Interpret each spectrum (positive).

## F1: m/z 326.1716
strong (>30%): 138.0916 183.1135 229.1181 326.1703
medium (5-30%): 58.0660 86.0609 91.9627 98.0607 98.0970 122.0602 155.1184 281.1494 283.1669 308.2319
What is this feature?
Best formula C15H23N3O5 as [M+H]+; not identified further. RT = 1.6 min.
Peaks: 326.1703: C15H24N3O5+ precursor; 283.1669: C14H23N2O4+ (loss of HNCO); 281.1494: C14H21N2O4+ (loss of CH3NO); 229.1181: C10H17N2O4+ (loss of C5H7NO); 183.1135: C9H15N2O2+; 155.1184: C8H15N2O+; 138.0916: C8H12NO+; 122.0602: C7H8NO+; 98.0970: C6H12N+; 98.0607: C5H8NO+; 86.0609: C4H8NO+; 58.0660: C3H8N+

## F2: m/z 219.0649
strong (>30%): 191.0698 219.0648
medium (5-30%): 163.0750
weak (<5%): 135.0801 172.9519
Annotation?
The ion is C12H11O4+. Confidence 1.00. RT = 1.5 min.
Peaks: 219.0648: C12H11O4+ precursor; 191.0698: C11H11O3+ (loss of CO); 163.0750: C10H11O2+ (loss of C2O2); 135.0801: C9H11O+ (loss of C3O3)

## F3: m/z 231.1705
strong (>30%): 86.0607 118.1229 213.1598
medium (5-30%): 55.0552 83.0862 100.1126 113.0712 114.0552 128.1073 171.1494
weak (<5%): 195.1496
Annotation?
Likely formula C11H22N2O3 ([M+H]+, ion C11H23N2O3+). Likely class: Carboxylic acids and derivatives. Confidence 0.99. RT = 1.1 min.
Possible structures for C11H22N2O3 [M+H]+ (probability): 6% 2-acetamido-N-(1-hydroxy-4-methylpentan-2-yl)propanamide, CC(=O)NC(C)C(=O)NC(CO)CC(C)C; 5% 2-acetamido-N-(1-hydroxy-4-methylpentan-3-yl)propanamide, CC(=O)NC(C)C(=O)NC(CCO)C(C)C; 89% other
Peaks: 213.1598: C11H21N2O2+ (loss of H2O); 195.1496: C11H19N2O+ (loss of 2 H2O); 171.1494: C9H19N2O+ (loss of C2H4O2); 128.1073: C7H14NO+; 118.1229: C6H16NO+; 114.0552: C5H8NO2+; 113.0712: C5H9N2O+; 100.1126: C6H14N+; 86.0607: C4H8NO+; 83.0862: C6H11+; 55.0552: C4H7+

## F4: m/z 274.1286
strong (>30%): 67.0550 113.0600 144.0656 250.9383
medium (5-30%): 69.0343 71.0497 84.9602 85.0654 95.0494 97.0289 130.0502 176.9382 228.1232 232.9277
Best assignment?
The ion is C12H20NO6+. Confidence 0.97. RT = 1.2 min.
Peaks: 228.1232: C11H18NO4+ (loss of CH2O2); 144.0656: C6H10NO3+; 130.0502: C5H8NO3+; 113.0600: C6H9O2+; 97.0289: C5H5O2+; 95.0494: C6H7O+; 85.0654: C5H9O+; 71.0497: C4H7O+; 69.0343: C4H5O+; 67.0550: C5H7+

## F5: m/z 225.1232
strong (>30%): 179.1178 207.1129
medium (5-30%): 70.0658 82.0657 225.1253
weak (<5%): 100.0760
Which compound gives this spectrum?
Likely formula C11H16N2O3 ([M+H]+, ion C11H17N2O3+). Confidence 0.88. RT = 1.1 min.
Possible structures for C11H16N2O3 [M+H]+ (probability): 6% O=C1C2CCCN2C(=O)C2(O)CCCCN12 (in silico); 6% O=C1C2CCCCN2C(=O)C2(O)CCCN12 (in silico); 88% other
Peaks: 225.1253: C11H17N2O3+ precursor; 207.1129: C11H15N2O2+ (loss of H2O); 179.1178: C10H15N2O+ (loss of CH2O2); 100.0760: C5H10NO+; 82.0657: C5H8N+; 70.0658: C4H8N+

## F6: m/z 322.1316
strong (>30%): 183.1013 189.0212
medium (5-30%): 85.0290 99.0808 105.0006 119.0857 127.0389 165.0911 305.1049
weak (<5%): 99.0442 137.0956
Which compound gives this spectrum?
Likely formula C13H20O6S ([M+NH4]+, ion C13H24NO6S+). Confidence 0.98. RT = 1.5 min.
Possible structures for C13H20O6S [M+NH4]+ (probability): 25% CC1CCC(=O)CC(SCC(O)C(=O)O)CCC(=O)O1; 75% other
Peaks: 305.1049: C13H21O6S+ (loss of NH3); 189.0212: C7H9O4S+; 183.1013: C10H15O3+; 165.0911: C10H13O2+; 137.0956: C9H13O+; 127.0389: C6H7O3+; 119.0857: C9H11+; 105.0006: C3H5O2S+; 99.0808: C6H11O+; 99.0442: C5H7O2+; 85.0290: C4H5O2+

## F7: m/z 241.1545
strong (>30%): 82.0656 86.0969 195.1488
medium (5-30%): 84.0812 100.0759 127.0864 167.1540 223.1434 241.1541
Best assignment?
The ion is C12H21N2O3+. Confidence 1.00. RT = 1.5 min.
Peaks: 241.1541: C12H21N2O3+ precursor; 223.1434: C12H19N2O2+ (loss of H2O); 195.1488: C11H19N2O+ (loss of CH2O2); 167.1540: C10H19N2+ (loss of C2H2O3); 127.0864: C6H11N2O+; 100.0759: C5H10NO+; 86.0969: C5H12N+; 84.0812: C5H10N+; 82.0656: C5H8N+

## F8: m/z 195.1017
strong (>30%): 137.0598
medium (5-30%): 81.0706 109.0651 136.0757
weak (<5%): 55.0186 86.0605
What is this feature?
The ion is C11H15O3+. Confidence 1.00. RT = 1.4 min.
Peaks: 137.0598: C8H9O2+ (loss of C3H6O); 109.0651: C7H9O+ (loss of C4H6O2); 81.0706: C6H9+; 55.0186: C3H3O+

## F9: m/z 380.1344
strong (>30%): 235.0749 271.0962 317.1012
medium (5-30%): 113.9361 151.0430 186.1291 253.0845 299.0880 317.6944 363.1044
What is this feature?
Likely formula C18H18O8 ([M+NH4]+, ion C18H22NO8+). Confidence 0.96. RT = 1.1 min.
Peaks: 317.1012: C17H17O6+ (loss of CH5NO2); 271.0962: C16H15O4+; 235.0749: C16H11O2+; 186.1291: C13H16N+

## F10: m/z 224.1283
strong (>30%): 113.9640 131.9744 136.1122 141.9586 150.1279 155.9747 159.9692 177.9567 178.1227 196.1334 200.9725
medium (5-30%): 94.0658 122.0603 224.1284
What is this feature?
The ion is C12H18NO3+. Confidence 0.99. RT = 1.4 min.
Peaks: 224.1284: C12H18NO3+ precursor; 196.1334: C11H18NO2+ (loss of CO); 178.1227: C11H16NO+ (loss of CH2O2); 150.1279: C10H16N+ (loss of C2H2O3); 136.1122: C9H14N+ (loss of C3H4O3); 122.0603: C7H8NO+; 94.0658: C6H8N+

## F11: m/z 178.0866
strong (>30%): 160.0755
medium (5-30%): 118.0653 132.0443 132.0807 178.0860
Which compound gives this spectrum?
Likely formula C10H11NO2 ([M+H]+, ion C10H12NO2+). Confidence 0.90. RT = 1.2 min.
Possible structures for C10H11NO2 [M+H]+ (probability): 9% 3-(2-hydroxyethyl)-1,3-dihydroindol-2-one, O=C1Nc2ccccc2C1CCO; 8% 3-hydroxy-1,3,4,5-tetrahydro-1-benzazepin-2-one, O=C1Nc2ccccc2CCC1O; 4% 3a-Hydroxyfuroindoline, OC12CCOC1Nc1ccccc12; 3% CC1c2ccccc2NC(=O)C1O (in silico); 76% other
Peaks: 178.0860: C10H12NO2+ precursor; 160.0755: C10H10NO+ (loss of H2O); 132.0807: C9H10N+ (loss of CH2O2); 132.0443: C8H6NO+ (loss of C2H6O); 118.0653: C8H8N+ (loss of C2H4O2)

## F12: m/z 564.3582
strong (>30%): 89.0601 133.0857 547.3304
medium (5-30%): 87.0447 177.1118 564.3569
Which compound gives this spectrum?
Putatively dodecaethylene glycol (C24H50O13, [M+NH4]+): OCCOCCOCCOCCOCCOCCOCCOCCOCCOCCOCCOCCO Isomers are not excluded. RT = 1.5 min.
Peaks: 564.3569: C24H54NO13+ precursor; 177.1118: C8H17O4+ (*CCOCCOCCOCCO); 133.0857: C6H13O3+ (*CCOCCOCCO); 89.0601: C4H9O2+ (*CCOCCO); 87.0447: C4H7O2+

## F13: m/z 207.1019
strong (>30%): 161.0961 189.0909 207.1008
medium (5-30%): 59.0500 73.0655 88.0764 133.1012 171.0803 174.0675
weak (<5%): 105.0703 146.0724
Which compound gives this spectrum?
Likely formula C12H14O3 ([M+H]+, ion C12H15O3+). Confidence 0.96. RT = 1.5 min.
Possible structures for C12H14O3 [M+H]+ (probability): 8% Cc1cc(C)c2c(c1O)C(=O)OC(C)C2; 4% 8-methoxy-3,5-dimethyl-3,4-dihydroisochromen-1-one, COc1ccc(C)c2c1C(=O)OC(C)C2; 88% other
Peaks: 207.1008: C12H15O3+ precursor; 189.0909: C12H13O2+ (loss of H2O); 174.0675: C11H10O2+•; 171.0803: C12H11O+ (loss of 2 H2O); 161.0961: C11H13O+ (loss of CH2O2); 133.1012: C10H13+ (loss of C2H2O3); 105.0703: C8H9+; 73.0655: C4H9O+; 59.0500: C3H7O+

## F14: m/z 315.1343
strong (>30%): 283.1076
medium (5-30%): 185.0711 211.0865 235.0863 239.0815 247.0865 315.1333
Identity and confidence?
Likely formula C17H18N2O4 ([M+H]+, ion C17H19N2O4+). Confidence 0.99. RT = 1.4 min.
Possible structures for C17H18N2O4 [M+H]+ (probability): 18% COC(CC(=O)c1nccc2c1[nH]c1ccccc12)C(O)CO (in silico); 82% other
Peaks: 315.1333: C17H19N2O4+ precursor; 283.1076: C16H15N2O3+ (loss of CH4O); 247.0865: C16H11N2O+ (loss of CH8O3); 239.0815: C14H11N2O2+ (loss of C3H8O2); 235.0863: C15H11N2O+ (loss of C2H8O3); 211.0865: C13H11N2O+; 185.0711: C11H9N2O+

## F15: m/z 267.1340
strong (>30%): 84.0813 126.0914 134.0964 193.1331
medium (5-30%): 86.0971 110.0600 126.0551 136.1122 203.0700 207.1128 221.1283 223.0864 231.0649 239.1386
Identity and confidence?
Likely formula C13H18N2O4 ([M+H]+, ion C13H19N2O4+). Confidence 0.86. RT = 1.3 min.
Possible structures for C13H18N2O4 [M+H]+ (probability): 15% CC(=O)NC(CCCCn1cccc1C=O)C(=O)O (in silico); 85% other
Peaks: 239.1386: C12H19N2O3+ (loss of CO); 221.1283: C12H17N2O2+ (loss of CH2O2); 207.1128: C11H15N2O2+ (loss of C2H4O2); 203.0700: C12H11O3+ (loss of CH8N2O); 193.1331: C11H17N2O+ (loss of C2H2O3); 136.1122: C9H14N+; 134.0964: C9H12N+; 126.0914: C7H12NO+; 126.0551: C6H8NO2+; 110.0600: C6H8NO+; 86.0971: C5H12N+; 84.0813: C5H10N+

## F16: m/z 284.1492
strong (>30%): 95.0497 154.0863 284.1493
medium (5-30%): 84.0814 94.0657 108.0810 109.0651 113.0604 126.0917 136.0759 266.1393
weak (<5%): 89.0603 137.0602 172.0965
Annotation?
Best ion formula, uncertain: C14H22NO5+. Confidence 0.75. RT = 1.3 min.
Peaks: 284.1493: C14H22NO5+ precursor; 266.1393: C14H20NO4+ (loss of H2O); 172.0965: C8H14NO3+; 154.0863: C8H12NO2+; 137.0602: C8H9O2+; 136.0759: C8H10NO+; 126.0917: C7H12NO+; 113.0604: C6H9O2+; 109.0651: C7H9O+; 108.0810: C7H10N+; 95.0497: C6H7O+; 94.0657: C6H8N+; 89.0603: C4H9O2+; 84.0814: C5H10N+

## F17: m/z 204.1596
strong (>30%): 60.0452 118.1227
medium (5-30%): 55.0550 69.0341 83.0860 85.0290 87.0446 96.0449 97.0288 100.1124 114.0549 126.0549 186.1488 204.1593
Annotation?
The ion is C10H22NO3+. Confidence 0.99. RT = 1.2 min.
Peaks: 204.1593: C10H22NO3+ precursor; 186.1488: C10H20NO2+ (loss of H2O); 118.1227: C6H16NO+ (loss of C4H6O2); 100.1124: C6H14N+; 97.0288: C5H5O2+; 96.0449: C5H6NO+; 87.0446: C4H7O2+; 85.0290: C4H5O2+; 83.0860: C6H11+; 69.0341: C4H5O+; 60.0452: C2H6NO+; 55.0550: C4H7+

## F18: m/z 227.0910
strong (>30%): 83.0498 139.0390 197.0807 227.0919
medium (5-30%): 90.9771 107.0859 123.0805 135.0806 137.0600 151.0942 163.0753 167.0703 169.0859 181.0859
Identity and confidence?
Likely formula C11H14O5 ([M+H]+, ion C11H15O5+). Confidence 0.92. RT = 1.5 min.
Peaks: 227.0919: C11H15O5+ precursor; 197.0807: C10H13O4+ (loss of CH2O); 181.0859: C10H13O3+ (loss of CH2O2); 169.0859: C9H13O3+ (loss of C2H2O2); 167.0703: C9H11O3+ (loss of C2H4O2); 163.0753: C10H11O2+ (loss of CH2O2 + H2O); 139.0390: C7H7O3+ (loss of C4H8O2); 137.0600: C8H9O2+ (loss of C3H6O3); 135.0806: C9H11O+ (loss of C2H4O4); 123.0805: C8H11O+; 107.0859: C8H11+; 83.0498: C5H7O+

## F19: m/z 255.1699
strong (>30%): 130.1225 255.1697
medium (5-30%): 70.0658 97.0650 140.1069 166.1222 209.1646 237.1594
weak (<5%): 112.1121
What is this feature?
Likely formula C13H22N2O3 ([M+H]+, ion C13H23N2O3+). Likely class: Carboxylic acids and derivatives. Confidence 0.78. RT = 1.5 min.
Peaks: 255.1697: C13H23N2O3+ precursor; 237.1594: C13H21N2O2+ (loss of H2O); 209.1646: C12H21N2O+ (loss of CH2O2); 166.1222: C10H16NO+ (loss of C3H7NO2); 140.1069: C8H14NO+; 130.1225: C7H16NO+; 112.1121: C7H14N+; 97.0650: C6H9O+; 70.0658: C4H8N+

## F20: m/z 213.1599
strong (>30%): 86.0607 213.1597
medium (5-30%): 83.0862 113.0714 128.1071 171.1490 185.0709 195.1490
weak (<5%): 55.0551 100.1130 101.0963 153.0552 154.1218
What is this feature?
The ion is C11H21N2O2+. Likely class: Carboxylic acids and derivatives. Confidence 0.99. RT = 1.1 min.
Peaks: 213.1597: C11H21N2O2+ precursor; 195.1490: C11H19N2O+ (loss of H2O); 171.1490: C9H19N2O+ (loss of C2H2O); 128.1071: C7H14NO+ (loss of C4H7NO); 113.0714: C5H9N2O+; 101.0963: C6H13O+; 100.1130: C6H14N+; 86.0607: C4H8NO+; 83.0862: C6H11+; 55.0551: C4H7+

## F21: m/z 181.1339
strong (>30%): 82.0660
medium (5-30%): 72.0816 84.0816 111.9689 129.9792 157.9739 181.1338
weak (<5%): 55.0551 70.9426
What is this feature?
The ion is C10H17N2O+. Confidence 1.00. RT = 1.2 min.
Peaks: 181.1338: C10H17N2O+ precursor; 84.0816: C5H10N+ (loss of C5H7NO); 82.0660: C5H8N+ (loss of C5H9NO); 72.0816: C4H10N+; 55.0551: C4H7+

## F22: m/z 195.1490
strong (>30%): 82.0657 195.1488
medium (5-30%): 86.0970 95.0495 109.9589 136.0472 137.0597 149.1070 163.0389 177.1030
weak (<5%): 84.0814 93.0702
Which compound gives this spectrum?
The ion is C11H19N2O+. Confidence 0.96. RT = 1.5 min.
Peaks: 195.1488: C11H19N2O+ precursor; 149.1070: C9H13N2+ (loss of C2H6O); 95.0495: C6H7O+; 93.0702: C7H9+; 86.0970: C5H12N+; 84.0814: C5H10N+; 82.0657: C5H8N+

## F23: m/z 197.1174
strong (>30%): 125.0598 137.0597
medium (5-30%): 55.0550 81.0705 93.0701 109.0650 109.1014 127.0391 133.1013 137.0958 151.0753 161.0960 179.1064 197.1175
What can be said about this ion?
The ion is C11H17O3+. Confidence 1.00. RT = 1.3 min.
Peaks: 197.1175: C11H17O3+ precursor; 179.1064: C11H15O2+ (loss of H2O); 161.0960: C11H13O+ (loss of 2 H2O); 151.0753: C9H11O2+ (loss of C2H6O); 137.0958: C9H13O+ (loss of C2H4O2); 137.0597: C8H9O2+ (loss of C3H8O); 133.1013: C10H13+ (loss of CH2O2 + H2O); 127.0391: C6H7O3+ (loss of C5H10); 125.0598: C7H9O2+ (loss of C4H8O); 109.1014: C8H13+ (loss of C3H4O3); 109.0650: C7H9O+ (loss of C4H8O2); 93.0701: C7H9+; 81.0705: C6H9+; 55.0550: C4H7+

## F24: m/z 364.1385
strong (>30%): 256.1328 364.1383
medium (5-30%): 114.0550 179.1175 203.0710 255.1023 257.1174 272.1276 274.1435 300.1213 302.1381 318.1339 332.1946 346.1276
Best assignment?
Best ion formula, uncertain: C18H22NO7+. Confidence 0.81. RT = 1.3 min.
Peaks: 364.1383: C18H22NO7+ precursor; 346.1276: C18H20NO6+ (loss of H2O); 318.1339: C17H20NO5+ (loss of CH2O2); 302.1381: C17H20NO4+ (loss of CH2O3); 300.1213: C14H20O7+•; 274.1435: C16H20NO3+ (loss of C2H2O4); 272.1276: C16H18NO3+ (loss of C2H4O4); 257.1174: C16H17O3+; 256.1328: C16H18NO2+; 255.1023: C16H15O3+; 203.0710: C12H11O3+; 114.0550: C5H8NO2+

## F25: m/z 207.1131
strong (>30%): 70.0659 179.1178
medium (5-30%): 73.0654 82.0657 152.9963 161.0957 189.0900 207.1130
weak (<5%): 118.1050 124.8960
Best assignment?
Likely formula C11H14N2O2 ([M+H]+, ion C11H15N2O2+). Likely class: Carboxylic acids and derivatives. Confidence 0.75. RT = 1.3 min.
Peaks: 207.1130: C11H15N2O2+ precursor; 179.1178: C10H15N2O+ (loss of CO); 82.0657: C5H8N+; 73.0654: C4H9O+; 70.0659: C4H8N+

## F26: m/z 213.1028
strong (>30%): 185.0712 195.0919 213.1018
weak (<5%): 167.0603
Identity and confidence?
Likely formula C13H12N2O ([M+H]+, ion C13H13N2O+). Confidence 0.97. RT = 1.3 min.
Possible structures for C13H12N2O [M+H]+ (probability): 14% Cordysinin C, CC(O)c1nccc2c1[nH]c1ccccc12; 6% 2-(9H-beta-Carbolin-1-yl)ethanol, OCCc1nccc2c1[nH]c1ccccc12; 4% 1-(1H-perimidin-2-yl)ethanol, CC(O)C1=Nc2cccc3cccc(c23)N1; 3% 1-(9H-pyrido[3,4-b]indol-3-yl)ethanol, CC(O)c1cc2c(cn1)[nH]c1ccccc12; 73% other
Peaks: 213.1018: C13H13N2O+ precursor; 195.0919: C13H11N2+ (loss of H2O); 185.0712: C11H9N2O+ (loss of C2H4); 167.0603: C11H7N2+ (loss of C2H6O)

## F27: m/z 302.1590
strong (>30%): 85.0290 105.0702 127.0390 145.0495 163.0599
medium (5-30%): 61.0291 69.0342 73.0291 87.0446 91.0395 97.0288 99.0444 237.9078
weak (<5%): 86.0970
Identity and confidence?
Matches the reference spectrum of Phenylethyl 2-Glucoside. Formula C14H20O6, ion [M+NH4]+, structure OCC1OC(OCCc2ccccc2)C(O)C(O)C1O. No standard was run, so an isomer is possible. RT = 1.4 min.
Peaks: 163.0599: C6H11O5+; 145.0495: C6H9O4+; 127.0390: C6H7O3+; 105.0702: C8H9+; 99.0444: C5H7O2+; 97.0288: C5H5O2+; 91.0395: C3H7O3+; 87.0446: C4H7O2+; 85.0290: C4H5O2+; 73.0291: C3H5O2+; 69.0342: C4H5O+; 61.0291: C2H5O2+

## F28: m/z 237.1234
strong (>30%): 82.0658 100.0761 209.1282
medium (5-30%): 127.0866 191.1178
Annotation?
The ion is C12H17N2O3+. Confidence 0.99. RT = 1.1 min.
Peaks: 209.1282: C11H17N2O2+ (loss of CO); 191.1178: C11H15N2O+ (loss of CH2O2); 127.0866: C6H11N2O+; 100.0761: C5H10NO+; 82.0658: C5H8N+

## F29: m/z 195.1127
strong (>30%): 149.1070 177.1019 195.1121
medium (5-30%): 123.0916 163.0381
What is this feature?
The ion is C10H15N2O2+. Confidence 0.99. RT = 1.2 min.
Peaks: 195.1121: C10H15N2O2+ precursor; 177.1019: C10H13N2O+ (loss of H2O); 149.1070: C9H13N2+ (loss of CH2O2); 123.0916: C7H11N2+ (loss of C3H4O2)

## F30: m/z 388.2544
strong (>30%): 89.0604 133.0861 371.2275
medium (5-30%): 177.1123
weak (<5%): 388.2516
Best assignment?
Best structure, with high confidence: Octaethylene glycol, OCCOCCOCCOCCOCCOCCOCCOCCO (C16H34O9, [M+NH4]+). Confidence 0.92. RT = 1.1 min.
Possible structures for C16H34O9 [M+NH4]+ (probability): 92% Octaethylene glycol, OCCOCCOCCOCCOCCOCCOCCOCCO; 8% other
Peaks: 388.2516: C16H38NO9+ precursor; 371.2275: C16H35O9+ (loss of NH3); 177.1123: C8H17O4+ (*CCOCCOCCOCCO); 133.0861: C6H13O3+ (*CCOCCOCCO); 89.0604: C4H9O2+ (*CCOCCO)

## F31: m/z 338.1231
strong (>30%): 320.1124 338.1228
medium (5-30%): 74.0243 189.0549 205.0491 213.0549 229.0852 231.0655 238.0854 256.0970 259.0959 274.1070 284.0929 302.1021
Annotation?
Likely formula C16H19NO7 ([M+H]+, ion C16H20NO7+). Confidence 0.97. RT = 1.2 min.
Peaks: 338.1228: C16H20NO7+ precursor; 320.1124: C16H18NO6+ (loss of H2O); 302.1021: C16H16NO5+ (loss of 2 H2O); 284.0929: C16H14NO4+ (loss of 3 H2O); 274.1070: C15H16NO4+ (loss of CH2O2 + H2O); 259.0959: C15H15O4+ (loss of CH5NO3); 256.0970: C15H14NO3+ (loss of CH6O4); 231.0655: C13H11O4+; 229.0852: C14H13O3+; 213.0549: C13H9O3+; 205.0491: C11H9O4+; 189.0549: C11H9O3+; 74.0243: C2H4NO2+

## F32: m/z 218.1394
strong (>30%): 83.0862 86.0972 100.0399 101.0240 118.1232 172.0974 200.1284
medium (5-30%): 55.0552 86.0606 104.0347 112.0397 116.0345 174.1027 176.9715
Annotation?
The ion is C10H20NO4+. Confidence 1.00. RT = 1.2 min.
Peaks: 200.1284: C10H18NO3+ (loss of H2O); 172.0974: C8H14NO3+ (loss of C2H6O); 118.1232: C6H16NO+; 116.0345: C4H6NO3+; 112.0397: C5H6NO2+; 104.0347: C3H6NO3+; 101.0240: C4H5O3+; 100.0399: C4H6NO2+; 86.0972: C5H12N+; 86.0606: C4H8NO+; 83.0862: C6H11+; 55.0552: C4H7+

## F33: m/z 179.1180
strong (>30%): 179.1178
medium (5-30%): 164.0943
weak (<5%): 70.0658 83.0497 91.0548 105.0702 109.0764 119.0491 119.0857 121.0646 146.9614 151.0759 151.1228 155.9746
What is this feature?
The ion is C10H15N2O+. Possibly formed in the source. Confidence 0.99. RT = 1.4 min.
Peaks: 179.1178: C10H15N2O+ precursor; 164.0943: C9H12N2O+•; 151.1228: C9H15N2+ (loss of CO); 121.0646: C8H9O+ (loss of C2H6N2); 119.0857: C9H11+ (loss of CH4N2O); 119.0491: C8H7O+ (loss of C2H8N2); 109.0764: C6H9N2+ (loss of C4H6O); 105.0702: C8H9+ (loss of C2H6N2O); 91.0548: C7H7+ (loss of C3H8N2O); 83.0497: C5H7O+ (loss of C5H8N2); 70.0658: C4H8N+

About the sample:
Organism: Solanum tuberosum
Acquired on: Orbitrap
Study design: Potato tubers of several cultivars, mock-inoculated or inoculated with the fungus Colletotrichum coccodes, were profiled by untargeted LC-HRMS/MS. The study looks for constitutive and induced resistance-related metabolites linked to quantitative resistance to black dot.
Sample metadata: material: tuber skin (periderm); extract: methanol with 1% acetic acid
